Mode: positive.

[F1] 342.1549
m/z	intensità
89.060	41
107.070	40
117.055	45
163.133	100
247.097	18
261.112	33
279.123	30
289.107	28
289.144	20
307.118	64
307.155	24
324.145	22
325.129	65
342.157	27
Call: The ion is C16H24NO7+. Estimated probability 1.00. Retention 4.3 min.
Peak formulas, by exact mass: m/z 89.060 C4H9O2+ | m/z 107.070 C4H11O3+ | m/z 117.055 C5H9O3+ | m/z 163.133 C8H19O3+ | m/z 247.097 C14H15O4+ loss of C2H9NO3 | m/z 261.112 C15H17O4+ loss of CH7NO3 | m/z 279.123 C15H19O5+ loss of CH5NO2 | m/z 289.107 C16H17O5+ loss of 2 H2O + NH3 | m/z 307.118 C16H19O6+ loss of H2O + NH3 | m/z 325.129 C16H21O7+ loss of NH3 | m/z 342.157 C16H24NO7+ (precursor)

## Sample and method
Source given for the study: environmental samples
Acquired on: Q Exactive
Study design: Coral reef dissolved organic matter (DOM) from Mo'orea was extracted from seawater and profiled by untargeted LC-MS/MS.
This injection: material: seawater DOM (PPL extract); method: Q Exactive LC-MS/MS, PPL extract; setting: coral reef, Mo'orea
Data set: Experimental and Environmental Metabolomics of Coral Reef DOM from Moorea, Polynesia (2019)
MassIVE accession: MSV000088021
